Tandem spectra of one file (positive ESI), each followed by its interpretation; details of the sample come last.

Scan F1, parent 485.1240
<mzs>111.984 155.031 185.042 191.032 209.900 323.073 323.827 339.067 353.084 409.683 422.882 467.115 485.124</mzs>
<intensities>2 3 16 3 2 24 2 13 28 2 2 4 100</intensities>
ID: Formula only (level 4): ion C21H19ClFN8O3+; adduct uncertain. tR 148 s.

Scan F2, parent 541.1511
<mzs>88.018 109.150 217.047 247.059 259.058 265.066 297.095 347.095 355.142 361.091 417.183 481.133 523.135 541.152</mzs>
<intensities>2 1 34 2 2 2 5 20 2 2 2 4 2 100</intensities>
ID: C22H30NaO14+; most likely C22H30O14 as [M+Na]+. No structure assigned. (p = 0.97). tR 155 s.

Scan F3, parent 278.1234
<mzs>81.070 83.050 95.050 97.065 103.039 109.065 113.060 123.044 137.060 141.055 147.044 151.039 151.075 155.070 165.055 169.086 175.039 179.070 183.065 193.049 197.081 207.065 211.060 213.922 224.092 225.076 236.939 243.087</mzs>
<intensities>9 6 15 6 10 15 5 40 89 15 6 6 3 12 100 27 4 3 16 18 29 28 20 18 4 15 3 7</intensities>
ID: C11H20NO7+; most likely C11H16O7 as [M+NH4]+. No structure assigned. (p = 0.99). tR 134 s.

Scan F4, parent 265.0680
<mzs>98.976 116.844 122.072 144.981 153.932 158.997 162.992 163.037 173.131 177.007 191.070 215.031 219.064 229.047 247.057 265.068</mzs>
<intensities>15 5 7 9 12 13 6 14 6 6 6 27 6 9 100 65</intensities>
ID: C11H14NaO6+; most likely C11H14O6 as [M+Na]+. No structure assigned. (p = 0.95). tR 118 s.
Candidates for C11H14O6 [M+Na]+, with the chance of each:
- COC(=O)C1=COC(O)C2C(C)=CC(O)C12O 11%
- COC(=O)C1=COC(O)C2C1C=CC2(O)CO 6%
- COC(=O)C1=COC(O)=C2C(C)(O)CCC12O 4%
- COC(=O)C1=COC(O)C2C(CO)=CCC12O (in silico) 4%
- not listed 75%

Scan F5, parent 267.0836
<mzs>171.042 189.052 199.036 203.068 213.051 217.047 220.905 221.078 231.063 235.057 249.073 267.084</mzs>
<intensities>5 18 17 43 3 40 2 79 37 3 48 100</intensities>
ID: Composition C11H16NaO6+; not identified further. This ion alone may not settle the call. (p = 0.96). tR 145 s.

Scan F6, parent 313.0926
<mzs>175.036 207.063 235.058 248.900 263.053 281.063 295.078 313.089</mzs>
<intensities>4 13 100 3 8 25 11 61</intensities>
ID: Unknown. tR 153 s.

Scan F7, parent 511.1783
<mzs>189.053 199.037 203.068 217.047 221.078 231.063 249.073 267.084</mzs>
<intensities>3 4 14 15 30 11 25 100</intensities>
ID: Composition C22H32NaO12+; not identified further. (p = 0.97). tR 143 s.

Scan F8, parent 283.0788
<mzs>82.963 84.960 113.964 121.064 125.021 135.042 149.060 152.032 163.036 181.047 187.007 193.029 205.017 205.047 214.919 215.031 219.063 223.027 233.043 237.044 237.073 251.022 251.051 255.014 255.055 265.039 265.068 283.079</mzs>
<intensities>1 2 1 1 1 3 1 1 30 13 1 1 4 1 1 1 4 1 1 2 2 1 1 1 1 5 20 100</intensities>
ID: C11H16NaO7+; most likely C11H16O7 as [M+Na]+. No structure assigned. Class: Prenol lipids. (p = 0.98). tR 143 s.

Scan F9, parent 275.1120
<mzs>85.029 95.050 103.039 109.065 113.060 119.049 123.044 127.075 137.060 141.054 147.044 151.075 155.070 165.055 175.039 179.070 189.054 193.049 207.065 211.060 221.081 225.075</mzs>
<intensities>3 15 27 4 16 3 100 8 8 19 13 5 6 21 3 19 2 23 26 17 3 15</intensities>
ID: C12H19O7+; most likely C12H18O7 as [M+H]+. No structure assigned. (p = 0.98). tR 153 s.

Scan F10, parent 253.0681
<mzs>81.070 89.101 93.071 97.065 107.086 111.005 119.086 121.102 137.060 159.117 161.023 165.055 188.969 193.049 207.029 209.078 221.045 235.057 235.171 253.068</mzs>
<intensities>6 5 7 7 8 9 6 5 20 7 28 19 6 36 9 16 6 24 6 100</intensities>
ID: C10H14NaO6+; most likely C10H14O6 as [M+Na]+. No structure assigned. (p = 0.91). tR 157 s.

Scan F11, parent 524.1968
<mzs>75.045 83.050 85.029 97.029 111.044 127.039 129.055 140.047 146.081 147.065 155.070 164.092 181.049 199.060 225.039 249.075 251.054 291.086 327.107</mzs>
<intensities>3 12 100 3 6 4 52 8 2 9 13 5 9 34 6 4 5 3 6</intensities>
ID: C21H34NO14+; most likely C21H30O14 as [M+NH4]+. No structure assigned. Class: Tannins. (p = 1.00). tR 153 s.

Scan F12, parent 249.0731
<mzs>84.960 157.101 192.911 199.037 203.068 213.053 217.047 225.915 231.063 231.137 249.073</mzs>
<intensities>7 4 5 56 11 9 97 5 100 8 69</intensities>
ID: Composition C11H14NaO5+; not identified further. Class: Prenol lipids. (p = 0.98) May be an in-source fragment of F7. tR 146 s.

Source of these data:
Source: Stachytarpheta cayennensis
MS platform: Q Exactive
Preparation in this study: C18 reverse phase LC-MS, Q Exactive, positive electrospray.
Extract: methanol-water (4:1)
Latitude and longitude as deposited: 21.63 N, 158.04 W
Method: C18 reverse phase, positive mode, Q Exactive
Material: plant
Title: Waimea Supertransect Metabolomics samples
